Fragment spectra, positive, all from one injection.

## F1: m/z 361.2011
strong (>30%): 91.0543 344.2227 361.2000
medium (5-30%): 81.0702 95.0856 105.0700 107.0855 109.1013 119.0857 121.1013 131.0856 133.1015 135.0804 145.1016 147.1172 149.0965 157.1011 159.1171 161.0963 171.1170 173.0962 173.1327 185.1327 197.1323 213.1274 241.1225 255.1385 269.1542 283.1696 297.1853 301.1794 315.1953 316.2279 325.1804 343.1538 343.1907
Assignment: Ion formula C21H29O5+; adduct and structure open. Observed at 8.7 min.
Annotated peaks: 81.0702: C6H9+ | 91.0543: C7H7+ | 95.0856: C7H11+ | 105.0700: C8H9+ | 107.0855: C8H11+ | 109.1013: C8H13+ | 119.0857: C9H11+ | 121.1013: C9H13+ | 131.0856: C10H11+ | 133.1015: C10H13+ | 135.0804: C9H11O+ | 147.1172: C11H15+ | 149.0965: C10H13O+ | 157.1011: C12H13+ | 159.1171: C12H15+ | 161.0963: C11H13O+ | 171.1170: C13H15+ | 173.0962: C12H13O+ | 173.1327: C13H17+ | 185.1327: C14H17+ | 197.1323: C15H17+ | 213.1274: C15H17O+ | 241.1225: C16H17O2+ | 255.1385: C17H19O2+ | 269.1542: C18H21O2+ loss of C3H8O3 | 283.1696: C19H23O2+ loss of C2H6O3 | 297.1853: C20H25O2+ loss of CH2O2 + H2O | 301.1794: C19H25O3+ loss of C2H4O2 | 315.1953: C20H27O3+ loss of CH2O2 | 325.1804: C21H25O3+ loss of 2 H2O | 343.1907: C21H27O4+ loss of H2O | 361.2000: precursor

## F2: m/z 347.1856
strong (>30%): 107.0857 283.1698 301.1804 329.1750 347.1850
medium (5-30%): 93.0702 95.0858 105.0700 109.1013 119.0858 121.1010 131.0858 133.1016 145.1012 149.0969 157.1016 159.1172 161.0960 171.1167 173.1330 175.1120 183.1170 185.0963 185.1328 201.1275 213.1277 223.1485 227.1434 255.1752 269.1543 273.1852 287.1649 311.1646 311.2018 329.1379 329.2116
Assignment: Ion formula C20H27O5+; adduct and structure open. Observed at 8.7 min.
Annotated peaks: 93.0702: C7H9+ | 95.0858: C7H11+ | 105.0700: C8H9+ | 107.0857: C8H11+ | 109.1013: C8H13+ | 119.0858: C9H11+ | 121.1010: C9H13+ | 131.0858: C10H11+ | 133.1016: C10H13+ | 149.0969: C10H13O+ | 157.1016: C12H13+ | 159.1172: C12H15+ | 161.0960: C11H13O+ | 171.1167: C13H15+ | 173.1330: C13H17+ | 175.1120: C12H15O+ | 183.1170: C14H15+ | 185.0963: C13H13O+ | 185.1328: C14H17+ | 201.1275: C14H17O+ | 213.1277: C15H17O+ | 223.1485: C17H19+ | 227.1434: C16H19O+ | 255.1752: C18H23O+ loss of C2H4O4 | 269.1543: C18H21O2+ loss of C2H6O3 | 273.1852: C18H25O2+ loss of C2H2O3 | 283.1698: C19H23O2+ loss of CH2O2 + H2O | 287.1649: C18H23O3+ loss of C2H4O2 | 301.1804: C19H25O3+ loss of CH2O2 | 311.1646: C20H23O3+ loss of 2 H2O | 329.1750: C20H25O4+ loss of H2O | 347.1850: precursor

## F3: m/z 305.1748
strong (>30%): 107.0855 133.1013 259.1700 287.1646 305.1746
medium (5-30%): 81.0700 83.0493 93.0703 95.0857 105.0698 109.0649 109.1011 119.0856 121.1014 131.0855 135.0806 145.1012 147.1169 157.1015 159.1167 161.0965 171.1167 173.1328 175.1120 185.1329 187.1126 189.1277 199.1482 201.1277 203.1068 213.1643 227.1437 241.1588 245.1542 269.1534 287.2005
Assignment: Ion formula C18H25O4+; adduct and structure open. Observed at 8.8 min.
Annotated peaks: 81.0700: C6H9+ | 83.0493: C5H7O+ | 93.0703: C7H9+ | 95.0857: C7H11+ | 105.0698: C8H9+ | 107.0855: C8H11+ | 109.0649: C7H9O+ | 109.1011: C8H13+ | 119.0856: C9H11+ | 121.1014: C9H13+ | 131.0855: C10H11+ | 133.1013: C10H13+ | 135.0806: C9H11O+ | 147.1169: C11H15+ | 157.1015: C12H13+ | 159.1167: C12H15+ | 161.0965: C11H13O+ | 171.1167: C13H15+ | 173.1328: C13H17+ | 175.1120: C12H15O+ | 185.1329: C14H17+ | 187.1126: C13H15O+ | 189.1277: C13H17O+ | 199.1482: C15H19+ | 201.1277: C14H17O+ | 203.1068: C13H15O2+ | 213.1643: C16H21+ loss of C2H4O4 | 227.1437: C16H19O+ loss of C2H6O3 | 241.1588: C17H21O+ loss of CH2O2 + H2O | 245.1542: C16H21O2+ loss of C2H4O2 | 259.1700: C17H23O2+ loss of CH2O2 | 269.1534: C18H21O2+ loss of 2 H2O | 287.1646: C18H23O3+ loss of H2O | 305.1746: precursor

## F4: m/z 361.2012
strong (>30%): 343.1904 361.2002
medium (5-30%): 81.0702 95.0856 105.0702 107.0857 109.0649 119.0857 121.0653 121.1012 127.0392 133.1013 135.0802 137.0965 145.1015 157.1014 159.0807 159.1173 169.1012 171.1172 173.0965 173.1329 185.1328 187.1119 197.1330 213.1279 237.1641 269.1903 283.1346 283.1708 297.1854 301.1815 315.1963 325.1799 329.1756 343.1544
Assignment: Ion formula C21H29O5+; adduct and structure open. Observed at 8.8 min.
Annotated peaks: 81.0702: C6H9+ | 95.0856: C7H11+ | 105.0702: C8H9+ | 107.0857: C8H11+ | 109.0649: C7H9O+ | 119.0857: C9H11+ | 121.0653: C8H9O+ | 121.1012: C9H13+ | 127.0392: C6H7O3+ | 133.1013: C10H13+ | 135.0802: C9H11O+ | 137.0965: C9H13O+ | 157.1014: C12H13+ | 159.0807: C11H11O+ | 159.1173: C12H15+ | 169.1012: C13H13+ | 171.1172: C13H15+ | 173.0965: C12H13O+ | 173.1329: C13H17+ | 185.1328: C14H17+ | 187.1119: C13H15O+ | 197.1330: C15H17+ | 213.1279: C15H17O+ | 237.1641: C18H21+ | 269.1903: C19H25O+ loss of C2H4O4 | 297.1854: C20H25O2+ loss of CH2O2 + H2O | 315.1963: C20H27O3+ loss of CH2O2 | 325.1799: C21H25O3+ loss of 2 H2O | 329.1756: C20H25O4+ loss of CH4O | 343.1904: C21H27O4+ loss of H2O | 361.2002: precursor

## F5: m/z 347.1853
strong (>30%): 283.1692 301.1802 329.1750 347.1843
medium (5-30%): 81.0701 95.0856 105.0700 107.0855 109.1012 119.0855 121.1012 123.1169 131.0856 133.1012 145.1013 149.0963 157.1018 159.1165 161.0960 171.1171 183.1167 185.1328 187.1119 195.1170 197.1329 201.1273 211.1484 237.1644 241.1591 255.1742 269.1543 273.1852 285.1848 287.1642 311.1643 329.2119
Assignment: Ion formula C20H27O5+; adduct and structure open. Observed at 8.9 min.
Annotated peaks: 81.0701: C6H9+ | 95.0856: C7H11+ | 105.0700: C8H9+ | 107.0855: C8H11+ | 109.1012: C8H13+ | 119.0855: C9H11+ | 121.1012: C9H13+ | 123.1169: C9H15+ | 131.0856: C10H11+ | 133.1012: C10H13+ | 149.0963: C10H13O+ | 157.1018: C12H13+ | 159.1165: C12H15+ | 161.0960: C11H13O+ | 171.1171: C13H15+ | 183.1167: C14H15+ | 185.1328: C14H17+ | 187.1119: C13H15O+ | 195.1170: C15H15+ | 197.1329: C15H17+ | 201.1273: C14H17O+ | 211.1484: C16H19+ | 237.1644: C18H21+ | 241.1591: C17H21O+ | 255.1742: C18H23O+ loss of C2H4O4 | 269.1543: C18H21O2+ loss of C2H6O3 | 273.1852: C18H25O2+ loss of C2H2O3 | 283.1692: C19H23O2+ loss of CH2O2 + H2O | 285.1848: C19H25O2+ loss of CH2O3 | 287.1642: C18H23O3+ loss of C2H4O2 | 301.1802: C19H25O3+ loss of CH2O2 | 311.1643: C20H23O3+ loss of 2 H2O | 329.1750: C20H25O4+ loss of H2O | 347.1843: precursor

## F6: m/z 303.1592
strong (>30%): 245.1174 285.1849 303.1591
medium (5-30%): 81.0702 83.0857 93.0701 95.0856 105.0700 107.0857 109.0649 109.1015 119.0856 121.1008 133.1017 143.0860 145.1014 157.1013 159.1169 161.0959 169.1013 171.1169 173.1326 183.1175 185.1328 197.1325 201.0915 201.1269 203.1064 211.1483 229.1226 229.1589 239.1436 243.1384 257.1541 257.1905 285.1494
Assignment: Ion formula C18H23O4+; adduct and structure open. Observed at 8.8 min.
Annotated peaks: 81.0702: C6H9+ | 83.0857: C6H11+ | 93.0701: C7H9+ | 95.0856: C7H11+ | 105.0700: C8H9+ | 107.0857: C8H11+ | 109.0649: C7H9O+ | 109.1015: C8H13+ | 119.0856: C9H11+ | 121.1008: C9H13+ | 133.1017: C10H13+ | 143.0860: C11H11+ | 157.1013: C12H13+ | 159.1169: C12H15+ | 161.0959: C11H13O+ | 169.1013: C13H13+ | 171.1169: C13H15+ | 173.1326: C13H17+ | 183.1175: C14H15+ | 185.1328: C14H17+ | 197.1325: C15H17+ | 201.0915: C13H13O2+ | 201.1269: C14H17O+ | 203.1064: C13H15O2+ | 211.1483: C16H19+ loss of C2H4O4 | 229.1226: C15H17O2+ loss of C3H6O2 | 229.1589: C16H21O+ loss of C2H2O3 | 239.1436: C17H19O+ loss of CH2O2 + H2O | 243.1384: C16H19O2+ loss of C2H4O2 | 245.1174: C15H17O3+ loss of C3H6O | 257.1541: C17H21O2+ loss of CH2O2 | 285.1494: C18H21O3+ loss of H2O | 303.1591: precursor

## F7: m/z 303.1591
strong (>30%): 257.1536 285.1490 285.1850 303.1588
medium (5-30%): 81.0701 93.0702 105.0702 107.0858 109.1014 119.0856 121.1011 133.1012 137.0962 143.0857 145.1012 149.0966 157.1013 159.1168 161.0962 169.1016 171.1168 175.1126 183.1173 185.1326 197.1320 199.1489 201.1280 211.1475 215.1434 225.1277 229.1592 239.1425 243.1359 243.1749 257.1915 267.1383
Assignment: Ion formula C18H23O4+; adduct and structure open. Observed at 8.7 min.
Annotated peaks: 81.0701: C6H9+ | 93.0702: C7H9+ | 105.0702: C8H9+ | 107.0858: C8H11+ | 109.1014: C8H13+ | 119.0856: C9H11+ | 121.1011: C9H13+ | 133.1012: C10H13+ | 137.0962: C9H13O+ | 143.0857: C11H11+ | 149.0966: C10H13O+ | 157.1013: C12H13+ | 159.1168: C12H15+ | 161.0962: C11H13O+ | 169.1016: C13H13+ | 171.1168: C13H15+ | 175.1126: C12H15O+ | 183.1173: C14H15+ | 185.1326: C14H17+ | 197.1320: C15H17+ | 199.1489: C15H19+ | 201.1280: C14H17O+ | 211.1475: C16H19+ loss of C2H4O4 | 215.1434: C15H19O+ loss of C3H4O3 | 225.1277: C16H17O+ loss of C2H6O3 | 229.1592: C16H21O+ loss of C2H2O3 | 239.1425: C17H19O+ loss of CH2O2 + H2O | 257.1536: C17H21O2+ loss of CH2O2 | 267.1383: C18H19O2+ loss of 2 H2O | 285.1490: C18H21O3+ loss of H2O | 303.1588: precursor

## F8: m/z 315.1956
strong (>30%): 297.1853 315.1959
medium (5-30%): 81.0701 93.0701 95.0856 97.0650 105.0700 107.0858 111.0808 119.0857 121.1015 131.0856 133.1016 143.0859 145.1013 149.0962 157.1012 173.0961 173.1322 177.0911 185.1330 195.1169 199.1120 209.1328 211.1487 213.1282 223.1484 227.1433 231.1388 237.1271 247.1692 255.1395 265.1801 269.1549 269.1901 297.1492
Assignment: Ion formula C20H27O3+; adduct and structure open. Observed at 8.7 min.
Annotated peaks: 81.0701: C6H9+ | 93.0701: C7H9+ | 95.0856: C7H11+ | 97.0650: C6H9O+ | 105.0700: C8H9+ | 107.0858: C8H11+ | 111.0808: C7H11O+ | 119.0857: C9H11+ | 121.1015: C9H13+ | 131.0856: C10H11+ | 133.1016: C10H13+ | 143.0859: C11H11+ | 149.0962: C10H13O+ | 157.1012: C12H13+ | 173.0961: C12H13O+ | 173.1322: C13H17+ | 177.0911: C11H13O2+ | 185.1330: C14H17+ | 195.1169: C15H15+ | 199.1120: C14H15O+ | 209.1328: C16H17+ | 211.1487: C16H19+ | 213.1282: C15H17O+ | 223.1484: C17H19+ loss of C3H8O3 | 227.1433: C16H19O+ loss of C4H8O2 | 231.1388: C15H19O2+ loss of C5H8O | 237.1271: C17H17O+ loss of C3H10O2 | 247.1692: C16H23O2+ loss of C4H4O | 265.1801: C16H25O3+ loss of C4H2 | 269.1901: C19H25O+ loss of CH2O2 | 297.1853: C20H25O2+ loss of H2O | 315.1959: precursor

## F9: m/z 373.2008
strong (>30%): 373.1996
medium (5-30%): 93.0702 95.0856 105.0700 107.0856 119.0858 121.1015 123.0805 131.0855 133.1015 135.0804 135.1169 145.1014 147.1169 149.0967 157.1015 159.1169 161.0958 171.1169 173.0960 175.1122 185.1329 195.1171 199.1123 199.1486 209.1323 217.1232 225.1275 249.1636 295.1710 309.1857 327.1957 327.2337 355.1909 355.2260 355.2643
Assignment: Ion formula C22H29O5+; adduct and structure open. Observed at 8.8 min.
Annotated peaks: 93.0702: C7H9+ | 95.0856: C7H11+ | 105.0700: C8H9+ | 107.0856: C8H11+ | 119.0858: C9H11+ | 121.1015: C9H13+ | 123.0805: C8H11O+ | 131.0855: C10H11+ | 133.1015: C10H13+ | 135.0804: C9H11O+ | 135.1169: C10H15+ | 147.1169: C11H15+ | 149.0967: C10H13O+ | 157.1015: C12H13+ | 159.1169: C12H15+ | 161.0958: C11H13O+ | 171.1169: C13H15+ | 173.0960: C12H13O+ | 175.1122: C12H15O+ | 185.1329: C14H17+ | 195.1171: C15H15+ | 199.1123: C14H15O+ | 199.1486: C15H19+ | 209.1323: C16H17+ | 217.1232: C14H17O2+ | 225.1275: C16H17O+ | 249.1636: C19H21+ | 309.1857: C21H25O2+ loss of CH2O2 + H2O | 327.1957: C21H27O3+ loss of CH2O2 | 355.1909: C22H27O4+ loss of H2O | 373.1996: precursor

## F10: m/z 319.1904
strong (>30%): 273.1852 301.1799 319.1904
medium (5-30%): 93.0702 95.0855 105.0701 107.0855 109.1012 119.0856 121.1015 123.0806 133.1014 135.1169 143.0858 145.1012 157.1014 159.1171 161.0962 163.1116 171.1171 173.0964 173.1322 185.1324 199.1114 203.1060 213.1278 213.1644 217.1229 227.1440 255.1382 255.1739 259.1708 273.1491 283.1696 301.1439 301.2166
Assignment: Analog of parthenolide (C=C1C(=O)OC2C1CCC(C)=CCCC1(C)OC21); mass difference +70.0419, +C4H6O. That gives C19H26O4 ([M+H]+). The link is tentative. Observed at 8.8 min.
Annotated peaks: 93.0702: C7H9+ | 95.0855: C7H11+ | 105.0701: C8H9+ | 107.0855: C8H11+ | 109.1012: C8H13+ | 119.0856: C9H11+ | 121.1015: C9H13+ | 123.0806: C8H11O+ | 133.1014: C10H13+ | 143.0858: C11H11+ | 157.1014: C12H13+ | 159.1171: C12H15+ | 161.0962: C11H13O+ | 163.1116: C11H15O+ | 171.1171: C13H15+ | 173.0964: C12H13O+ | 185.1324: C14H17+ | 199.1114: C14H15O+ | 203.1060: C13H15O2+ | 213.1278: C15H17O+ | 217.1229: C14H17O2+ | 227.1440: C16H19O+ loss of C3H8O3 | 255.1739: C18H23O+ loss of CH2O2 + H2O | 273.1491: C17H21O3+ loss of C2H6O | 273.1852: C18H25O2+ loss of CH2O2 | 283.1696: C19H23O2+ loss of 2 H2O | 301.1799: C19H25O3+ loss of H2O | 319.1904: precursor

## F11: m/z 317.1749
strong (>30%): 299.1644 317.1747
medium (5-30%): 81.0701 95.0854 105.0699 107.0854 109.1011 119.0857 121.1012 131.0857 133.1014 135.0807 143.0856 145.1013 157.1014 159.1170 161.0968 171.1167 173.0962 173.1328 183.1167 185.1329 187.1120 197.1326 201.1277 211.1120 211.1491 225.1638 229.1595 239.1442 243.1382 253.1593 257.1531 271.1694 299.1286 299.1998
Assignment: Ion formula C19H25O4+; adduct and structure open. Observed at 8.7 min.
Annotated peaks: 81.0701: C6H9+ | 95.0854: C7H11+ | 105.0699: C8H9+ | 107.0854: C8H11+ | 109.1011: C8H13+ | 119.0857: C9H11+ | 121.1012: C9H13+ | 131.0857: C10H11+ | 133.1014: C10H13+ | 135.0807: C9H11O+ | 143.0856: C11H11+ | 157.1014: C12H13+ | 159.1170: C12H15+ | 161.0968: C11H13O+ | 171.1167: C13H15+ | 173.0962: C12H13O+ | 173.1328: C13H17+ | 183.1167: C14H15+ | 185.1329: C14H17+ | 187.1120: C13H15O+ | 197.1326: C15H17+ | 201.1277: C14H17O+ | 211.1120: C15H15O+ | 211.1491: C16H19+ | 225.1638: C17H21+ loss of C2H4O4 | 229.1595: C16H21O+ loss of C3H4O3 | 243.1382: C16H19O2+ loss of C3H6O2 | 253.1593: C18H21O+ loss of CH2O2 + H2O | 257.1531: C17H21O2+ loss of C2H4O2 | 271.1694: C18H23O2+ loss of CH2O2 | 299.1644: C19H23O3+ loss of H2O | 317.1747: precursor

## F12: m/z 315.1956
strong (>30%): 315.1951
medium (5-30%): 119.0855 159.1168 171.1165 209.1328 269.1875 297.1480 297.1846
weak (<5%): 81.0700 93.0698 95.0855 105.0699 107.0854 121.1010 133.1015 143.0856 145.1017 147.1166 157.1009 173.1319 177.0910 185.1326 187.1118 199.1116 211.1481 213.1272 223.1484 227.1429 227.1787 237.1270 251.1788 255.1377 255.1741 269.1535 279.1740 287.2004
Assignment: Level 3: related to the [M+H]+ ion of 3,8,12,16-tetramethyl-7,18-dioxatricyclo[13.3.0.06,8]octadeca-2,11,15-trien-17-one, CC1=CCCC2(C)OC2CCC(C)=CC2OC(=O)C(C)=C2CC1, with -H2 (-2.0157 Da). Likely C20H26O3, observed as [M+H]+. The formula is firmer than the structure. Observed at 8.8 min.
Annotated peaks: 81.0700: C6H9+ | 93.0698: C7H9+ | 95.0855: C7H11+ | 105.0699: C8H9+ | 107.0854: C8H11+ | 119.0855: C9H11+ | 121.1010: C9H13+ | 133.1015: C10H13+ | 143.0856: C11H11+ | 147.1166: C11H15+ | 157.1009: C12H13+ | 159.1168: C12H15+ | 171.1165: C13H15+ | 173.1319: C13H17+ | 177.0910: C11H13O2+ | 185.1326: C14H17+ | 187.1118: C13H15O+ | 199.1116: C14H15O+ | 209.1328: C16H17+ | 211.1481: C16H19+ | 223.1484: C17H19+ loss of C3H8O3 | 227.1787: C17H23+ loss of C3H4O3 | 237.1270: C17H17O+ loss of C3H10O2 | 251.1788: C19H23+ loss of CH2O2 + H2O | 255.1741: C18H23O+ loss of C2H4O2 | 279.1740: C20H23O+ loss of 2 H2O | 297.1846: C20H25O2+ loss of H2O | 315.1951: precursor

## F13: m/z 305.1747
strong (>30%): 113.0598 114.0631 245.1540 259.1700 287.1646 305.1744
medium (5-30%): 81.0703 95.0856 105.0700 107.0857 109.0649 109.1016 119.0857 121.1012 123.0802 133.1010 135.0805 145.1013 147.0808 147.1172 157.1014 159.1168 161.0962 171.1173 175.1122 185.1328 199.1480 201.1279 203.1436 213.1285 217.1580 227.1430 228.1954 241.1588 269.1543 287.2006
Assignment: Ion formula C18H25O4+; adduct and structure open. Observed at 8.6 min.
Annotated peaks: 81.0703: C6H9+ | 95.0856: C7H11+ | 105.0700: C8H9+ | 107.0857: C8H11+ | 109.0649: C7H9O+ | 109.1016: C8H13+ | 113.0598: C6H9O2+ | 119.0857: C9H11+ | 121.1012: C9H13+ | 123.0802: C8H11O+ | 133.1010: C10H13+ | 135.0805: C9H11O+ | 147.0808: C10H11O+ | 147.1172: C11H15+ | 157.1014: C12H13+ | 159.1168: C12H15+ | 161.0962: C11H13O+ | 171.1173: C13H15+ | 175.1122: C12H15O+ | 185.1328: C14H17+ | 199.1480: C15H19+ | 201.1279: C14H17O+ | 203.1436: C14H19O+ | 217.1580: C15H21O+ loss of C3H4O3 | 227.1430: C16H19O+ loss of C2H6O3 | 241.1588: C17H21O+ loss of CH2O2 + H2O | 245.1540: C16H21O2+ loss of C2H4O2 | 259.1700: C17H23O2+ loss of CH2O2 | 269.1543: C18H21O2+ loss of 2 H2O | 287.1646: C18H23O3+ loss of H2O | 305.1744: precursor

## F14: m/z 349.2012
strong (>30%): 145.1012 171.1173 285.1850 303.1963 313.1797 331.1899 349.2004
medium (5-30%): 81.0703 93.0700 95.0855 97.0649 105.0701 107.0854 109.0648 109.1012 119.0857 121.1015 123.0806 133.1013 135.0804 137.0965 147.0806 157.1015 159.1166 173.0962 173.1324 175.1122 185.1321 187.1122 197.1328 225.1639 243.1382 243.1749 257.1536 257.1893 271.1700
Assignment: Ion C20H29O5+, likely [M+H]+ of C20H28O5; structure open. Observed at 8.8 min.
Annotated peaks: 81.0703: C6H9+ | 93.0700: C7H9+ | 95.0855: C7H11+ | 97.0649: C6H9O+ | 105.0701: C8H9+ | 107.0854: C8H11+ | 109.0648: C7H9O+ | 109.1012: C8H13+ | 119.0857: C9H11+ | 121.1015: C9H13+ | 123.0806: C8H11O+ | 133.1013: C10H13+ | 135.0804: C9H11O+ | 137.0965: C9H13O+ | 147.0806: C10H11O+ | 157.1015: C12H13+ | 159.1166: C12H15+ | 171.1173: C13H15+ | 173.0962: C12H13O+ | 173.1324: C13H17+ | 175.1122: C12H15O+ | 185.1321: C14H17+ | 187.1122: C13H15O+ | 197.1328: C15H17+ | 225.1639: C17H21+ | 243.1382: C16H19O2+ | 243.1749: C17H23O+ | 257.1536: C17H21O2+ loss of C3H8O3 | 257.1893: C18H25O+ loss of C2H4O4 | 271.1700: C18H23O2+ loss of C2H6O3 | 285.1850: C19H25O2+ loss of CH2O2 + H2O | 303.1963: C19H27O3+ loss of CH2O2 | 313.1797: C20H25O3+ loss of 2 H2O | 331.1899: C20H27O4+ loss of H2O | 349.2004: precursor

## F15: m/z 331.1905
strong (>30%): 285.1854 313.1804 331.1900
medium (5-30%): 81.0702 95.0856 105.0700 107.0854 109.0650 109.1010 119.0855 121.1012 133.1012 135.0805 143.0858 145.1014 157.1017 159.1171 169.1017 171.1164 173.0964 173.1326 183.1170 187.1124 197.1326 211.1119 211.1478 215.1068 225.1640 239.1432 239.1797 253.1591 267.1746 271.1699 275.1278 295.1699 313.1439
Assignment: Ion formula C20H27O4+; adduct and structure open. Observed at 8.7 min.
Annotated peaks: 81.0702: C6H9+ | 95.0856: C7H11+ | 105.0700: C8H9+ | 107.0854: C8H11+ | 109.0650: C7H9O+ | 109.1010: C8H13+ | 119.0855: C9H11+ | 121.1012: C9H13+ | 133.1012: C10H13+ | 135.0805: C9H11O+ | 143.0858: C11H11+ | 157.1017: C12H13+ | 159.1171: C12H15+ | 169.1017: C13H13+ | 171.1164: C13H15+ | 173.0964: C12H13O+ | 173.1326: C13H17+ | 183.1170: C14H15+ | 187.1124: C13H15O+ | 197.1326: C15H17+ | 211.1119: C15H15O+ | 211.1478: C16H19+ | 215.1068: C14H15O2+ | 225.1640: C17H21+ | 239.1432: C17H19O+ loss of C3H8O3 | 239.1797: C18H23+ loss of C2H4O4 | 253.1591: C18H21O+ loss of C2H6O3 | 267.1746: C19H23O+ loss of CH2O2 + H2O | 271.1699: C18H23O2+ loss of C2H4O2 | 275.1278: C16H19O4+ loss of C4H8 | 285.1854: C19H25O2+ loss of CH2O2 | 295.1699: C20H23O2+ loss of 2 H2O | 313.1804: C20H25O3+ loss of H2O | 331.1900: precursor

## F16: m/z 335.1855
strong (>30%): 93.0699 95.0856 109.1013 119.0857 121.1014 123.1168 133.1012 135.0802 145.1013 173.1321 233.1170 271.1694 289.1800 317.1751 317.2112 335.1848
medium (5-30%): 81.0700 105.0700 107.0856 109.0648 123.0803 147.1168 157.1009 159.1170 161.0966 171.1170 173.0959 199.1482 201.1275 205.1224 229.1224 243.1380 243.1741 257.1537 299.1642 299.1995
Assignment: Ion formula C19H27O5+; adduct and structure open. Observed at 8.7 min.
Annotated peaks: 81.0700: C6H9+ | 93.0699: C7H9+ | 95.0856: C7H11+ | 105.0700: C8H9+ | 107.0856: C8H11+ | 109.0648: C7H9O+ | 109.1013: C8H13+ | 119.0857: C9H11+ | 121.1014: C9H13+ | 123.0803: C8H11O+ | 123.1168: C9H15+ | 133.1012: C10H13+ | 135.0802: C9H11O+ | 147.1168: C11H15+ | 157.1009: C12H13+ | 159.1170: C12H15+ | 161.0966: C11H13O+ | 171.1170: C13H15+ | 173.0959: C12H13O+ | 173.1321: C13H17+ | 199.1482: C15H19+ | 201.1275: C14H17O+ | 205.1224: C13H17O2+ | 229.1224: C15H17O2+ | 233.1170: C14H17O3+ | 243.1380: C16H19O2+ loss of C3H8O3 | 243.1741: C17H23O+ loss of C2H4O4 | 257.1537: C17H21O2+ loss of C2H6O3 | 271.1694: C18H23O2+ loss of CH2O2 + H2O | 289.1800: C18H25O3+ loss of CH2O2 | 299.1642: C19H23O3+ loss of 2 H2O | 317.1751: C19H25O4+ loss of H2O | 335.1848: precursor

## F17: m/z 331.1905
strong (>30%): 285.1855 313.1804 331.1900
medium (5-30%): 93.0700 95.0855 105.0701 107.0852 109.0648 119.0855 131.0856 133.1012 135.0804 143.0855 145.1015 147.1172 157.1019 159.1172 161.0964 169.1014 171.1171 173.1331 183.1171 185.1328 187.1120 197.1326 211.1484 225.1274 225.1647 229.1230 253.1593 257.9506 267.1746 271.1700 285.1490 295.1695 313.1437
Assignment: Ion formula C20H27O4+; adduct and structure open. Observed at 8.8 min.
Annotated peaks: 93.0700: C7H9+ | 95.0855: C7H11+ | 105.0701: C8H9+ | 107.0852: C8H11+ | 109.0648: C7H9O+ | 119.0855: C9H11+ | 131.0856: C10H11+ | 133.1012: C10H13+ | 135.0804: C9H11O+ | 143.0855: C11H11+ | 147.1172: C11H15+ | 157.1019: C12H13+ | 159.1172: C12H15+ | 161.0964: C11H13O+ | 169.1014: C13H13+ | 171.1171: C13H15+ | 173.1331: C13H17+ | 183.1171: C14H15+ | 185.1328: C14H17+ | 187.1120: C13H15O+ | 197.1326: C15H17+ | 211.1484: C16H19+ | 225.1274: C16H17O+ | 225.1647: C17H21+ | 229.1230: C15H17O2+ | 253.1593: C18H21O+ loss of C2H6O3 | 267.1746: C19H23O+ loss of CH2O2 + H2O | 271.1700: C18H23O2+ loss of C2H4O2 | 285.1490: C18H21O3+ loss of C2H6O | 285.1855: C19H25O2+ loss of CH2O2 | 295.1695: C20H23O2+ loss of 2 H2O | 313.1804: C20H25O3+ loss of H2O | 331.1900: precursor

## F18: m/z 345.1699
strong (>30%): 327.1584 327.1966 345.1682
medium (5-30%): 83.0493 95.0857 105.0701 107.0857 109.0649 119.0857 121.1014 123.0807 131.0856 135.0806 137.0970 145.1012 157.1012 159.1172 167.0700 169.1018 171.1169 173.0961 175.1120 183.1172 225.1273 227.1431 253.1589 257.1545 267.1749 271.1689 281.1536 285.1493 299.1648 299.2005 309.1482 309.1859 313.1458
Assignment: Ion formula C20H25O5+; adduct and structure open. Observed at 8.8 min.
Annotated peaks: 83.0493: C5H7O+ | 95.0857: C7H11+ | 105.0701: C8H9+ | 107.0857: C8H11+ | 109.0649: C7H9O+ | 119.0857: C9H11+ | 121.1014: C9H13+ | 123.0807: C8H11O+ | 131.0856: C10H11+ | 135.0806: C9H11O+ | 137.0970: C9H13O+ | 157.1012: C12H13+ | 159.1172: C12H15+ | 167.0700: C9H11O3+ | 169.1018: C13H13+ | 171.1169: C13H15+ | 173.0961: C12H13O+ | 175.1120: C12H15O+ | 183.1172: C14H15+ | 225.1273: C16H17O+ | 227.1431: C16H19O+ | 253.1589: C18H21O+ loss of C2H4O4 | 257.1545: C17H21O2+ loss of C3H4O3 | 267.1749: C19H23O+ loss of CH2O4 | 271.1689: C18H23O2+ loss of C2H2O3 | 281.1536: C19H21O2+ loss of CH2O2 + H2O | 285.1493: C18H21O3+ loss of C2H4O2 | 299.1648: C19H23O3+ loss of CH2O2 | 309.1482: C20H21O3+ loss of 2 H2O | 327.1584: C20H23O4+ loss of H2O | 345.1682: precursor

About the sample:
Source given for the study: environmental samples
Acquired on: Q Exactive
Extract: solid phase extraction (PPL), methanol
Latitude and longitude as deposited: 18.50 N, 108.50 W
Method: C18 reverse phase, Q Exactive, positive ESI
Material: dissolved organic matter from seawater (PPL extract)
Setting: Surface
Study: Lab ETNP 2017 and 2018
